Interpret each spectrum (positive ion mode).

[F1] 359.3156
high (30-100%): 57.071 [C4H9+],67.055 [C5H7+],71.086 [C5H11+],81.070 [C6H9+],83.086 [C6H11+],85.102 [C6H13+],95.086 [C7H11+],97.101 [C7H13+],109.101 [C8H13+],341.304 [C21H41O3+ (H2O lost)]
mid (5-30%): 55.055 [C4H7+],57.034 [C3H5O+],69.070 [C5H9+],79.055 [C6H7+],93.070 [C7H9+],111.117 [C8H15+],121.101 [C9H13+],123.117 [C9H15+],137.132 [C10H17+],247.242 [C18H31+ (C3H12O4 lost)],265.252,267.267,285.278 [C18H37O2+ (C3H6O2 lost)],342.307
low (0-5%): 75.044,86.105,91.054,96.089,107.086,122.104,125.133,133.101,135.117,248.244,268.271,339.291
-> Ion C21H43O4+, likely [M+H]+ of C21H42O4; structure open. Class: Glycerolipids. Eluted at 2 s.

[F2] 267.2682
high (30-100%): 55.055 [C4H7+],57.071 [C4H9+],67.055 [C5H7+],69.070 [C5H9+ (C13H26O lost)],71.086 [C5H11+ (C13H24O lost)],81.070 [C6H9+ (C12H26O lost)],83.086 [C6H11+ (C12H24O lost)],85.102 [C6H13+ (C12H22O lost)],95.086 [C7H11+ (C11H24O lost)],97.101 [C7H13+ (C11H22O lost)],109.101 [C8H13+ (C10H22O lost)]
mid (5-30%): 69.936,70.074,79.055 [C6H7+ (C12H28O lost)],82.074,85.065 [C5H9O+ (C13H26 lost)],93.070 [C7H9+ (C11H26O lost)],96.089,97.065 [C6H9O+ (C12H26 lost)],99.081 [C6H11O+ (C12H24 lost)],107.086 [C8H11+ (C10H24O lost)],111.117 [C8H15+ (C10H20O lost)],121.101 [C9H13+ (C9H22O lost)],123.117 [C9H15+ (C9H20O lost)],135.117 [C10H15+ (C8H20O lost)],136.062,137.132 [C10H17+ (C8H18O lost)],149.132,247.242,248.245,265.252
low (0-5%): 57.034 [C3H5O+],58.074,68.058,95.050,98.105
-> Composition C18H35O+; not identified further. Class: Fatty Acyls. Eluted at 3 s.

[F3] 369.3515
high (30-100%): 81.070 [C6H9+],95.086 [C7H11+],109.101 [C8H13+],135.117 [C10H15+],147.117 [C11H15+],161.132 [C12H17+],369.350 [C27H45+ (precursor)]
mid (5-30%): 55.055 [C4H7+],57.071 [C4H9+],67.055 [C5H7+],69.070 [C5H9+],71.086 [C5H11+],79.055 [C6H7+],83.086 [C6H11+],91.054 [C7H7+],93.070 [C7H9+],97.102 [C7H13+],105.070 [C8H9+],107.086 [C8H11+],111.117 [C8H15+],119.085 [C9H11+],121.101 [C9H13+],123.117 [C9H15+],133.101 [C10H13+],137.132 [C10H17+],145.101 [C11H13+],148.120,149.133 [C11H17+],163.148 [C12H19+],175.148 [C13H19+ (C14H26 lost)],189.163,203.180 [C15H23+ (C12H22 lost)],215.179 [C16H23+ (C11H22 lost)],233.225,243.210,259.241 [C19H31+ (C8H14 lost)]
-> Composition C27H45+; not identified further. Class: Steroids and steroid derivatives. Eluted at 11 s.

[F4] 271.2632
high (30-100%): 57.071 [C4H9+],69.070 [C5H9+],271.263 [C17H35O2+ (precursor)]
mid (5-30%): 55.055 [C4H7+],59.050 [C3H7O+],67.055 [C5H7+],71.086 [C5H11+],73.065 [C4H9O+ (C13H26O lost)],79.055 [C6H7+ (C11H28O2 lost)],81.070 [C6H9+ (C11H26O2 lost)],83.086 [C6H11+ (C11H24O2 lost)],85.102 [C6H13+ (C11H22O2 lost)],89.060,93.070 [C7H9+ (C10H26O2 lost)],95.086 [C7H11+ (C10H24O2 lost)],97.102 [C7H13+ (C10H22O2 lost)],103.076 [C5H11O2+ (C12H24 lost)],107.086 [C8H11+ (C9H24O2 lost)],109.101 [C8H13+ (C9H22O2 lost)],117.091 [C6H13O2+ (C11H22 lost)],121.101 [C9H13+ (C8H22O2 lost)],135.117 [C10H15+ (C7H20O2 lost)]
low (0-5%): 71.050 [C4H7O+],91.055,97.065 [C6H9O+ (C11H26O lost)],105.070,111.080 [C7H11O+ (C10H24O lost)],111.117 [C8H15+ (C9H20O2 lost)],119.086,123.117 [C9H15+ (C8H20O2 lost)],125.096 [C8H13O+ (C9H22O lost)],131.107 [C7H15O2+ (C10H20 lost)],133.101,147.117,149.133 [C11H17+ (C6H18O2 lost)],161.133
-> Ion C17H35O2+, likely [M+H]+ of C17H34O2; structure open. Class: Fatty Acyls. Eluted at 12 s.
Structure candidates for C17H34O2 [M+H]+, most likely first: Methyl hexadecanoate, CCCCCCCCCCCCCCCC(=O)OC 19%; none of these 81%

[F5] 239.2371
high (30-100%): 55.055 [C4H7+ (C12H24O lost)],57.071 [C4H9+ (C12H22O lost)],67.055 [C5H7+ (C11H24O lost)],69.070 [C5H9+ (C11H22O lost)],71.086 [C5H11+ (C11H20O lost)],81.070 [C6H9+ (C10H22O lost)],83.086 [C6H11+ (C10H20O lost)],95.086 [C7H11+ (C9H20O lost)],109.101 [C8H13+ (C8H18O lost)],193.930
mid (5-30%): 55.935,57.034 [C3H5O+ (C13H26 lost)],72.938,79.055 [C6H7+ (C10H24O lost)],84.960,85.102 [C6H13+ (C10H18O lost)],90.948,91.054,93.070 [C7H9+ (C9H22O lost)],97.102 [C7H13+ (C9H18O lost)],113.964,123.117 [C9H15+ (C7H16O lost)],155.975,170.914,170.974,188.878,188.925,197.925,206.889,211.894,211.941,215.913,215.936,216.979,220.884,234.883
-> Composition C16H31O+; not identified further. Eluted at 13 s.
Structure candidates for C16H30O [M+H]+, most likely first: hexadec-1-yn-3-ol, C#CC(O)CCCCCCCCCCCCC 7%; hexadec-1-en-5-one, C=CCCC(=O)CCCCCCCCCCC 3%; none of these 90%

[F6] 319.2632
high (30-100%): 67.055 [C5H7+],69.070 [C5H9+],79.055 [C6H7+],81.070 [C6H9+],91.054 [C7H7+],93.070 [C7H9+],95.086 [C7H11+],105.070 [C8H9+],107.086 [C8H11+],109.101 [C8H13+],119.085 [C9H11+],121.101 [C9H13+ (C12H22O2 lost)],208.883,254.843,308.806,319.262 [C21H35O2+ (precursor)]
mid (5-30%): 55.055 [C4H7+],57.034 [C3H5O+],83.086 [C6H11+],123.117 [C9H15+ (C12H20O2 lost)],131.086 [C10H11+ (C11H24O2 lost)],133.101 [C10H13+ (C11H22O2 lost)],135.117 [C10H15+ (C11H20O2 lost)],147.117 [C11H15+ (C10H20O2 lost)],161.132 [C12H17+ (C9H18O2 lost)],163.148 [C12H19+ (C9H16O2 lost)],180.889,190.872,198.855,236.877,245.225,269.226 [C20H29+ (CH6O2 lost)],272.855,287.236 [C20H31O+ (CH4O lost)],312.802,314.817
-> Composition C21H35O2+; not identified further. Eluted at 13 s.

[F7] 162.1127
high (30-100%): 60.081 [C3H10N+ (C4H6O3 lost)],103.039 [C4H7O3+ (C3H9N lost)],162.112 [C7H16NO3+ (precursor)]
mid (5-30%): 85.029 [C4H5O2+ (C3H11NO lost)],102.092 [C5H12NO+ (C2H4O2 lost)]
low (0-5%): 55.055,57.034 [C3H5O+ (C4H11NO2 lost)],58.066,61.085,84.045 [C4H6NO+ (C3H10O2 lost)],86.032,101.060 [C5H9O2+ (C2H7NO lost)],104.042,116.070,160.133
-> Composition C7H16NO3+; not identified further. Class: Organonitrogen compounds. Eluted at 15 s.

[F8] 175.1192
high (30-100%): 60.056,70.066 [C4H8N+ (C2H7N3O2 lost)],116.071 [C5H10NO2+ (*CCCC(N)C(=O)O)],175.119 [C6H15N4O2+ (precursor)]
mid (5-30%): 112.087 [C5H10N3+ (CH5NO2 lost)],130.097 [C5H12N3O+ (CH3NO lost)],158.092 [C6H12N3O2+ (NH3 lost)],159.076
low (0-5%): 71.069,72.081 [C4H10N+ (C2H5N3O2 lost)],113.071,115.087 [C5H11N2O+ (CH4N2O lost)],117.074,157.108
-> Arginine, C6H14N4O2, [M+H]+, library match (level 2). SMILES N=C(N)NCCCC(N)C(=O)O. Belongs to Organic acids and derivatives > Carboxylic acids and derivatives. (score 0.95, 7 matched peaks). Eluted at 15 s.

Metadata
Species: Mus musculus
Mass spectrometer: Q Exactive Plus
Preparation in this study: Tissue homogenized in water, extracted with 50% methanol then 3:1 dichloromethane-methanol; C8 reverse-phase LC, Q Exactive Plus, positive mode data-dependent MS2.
Sample: health: acute Chagas disease (T. cruzi infected); time: 10 days of treatment; treatment: carnitine; intestine segment position: B; material: large intestine tissue
Study: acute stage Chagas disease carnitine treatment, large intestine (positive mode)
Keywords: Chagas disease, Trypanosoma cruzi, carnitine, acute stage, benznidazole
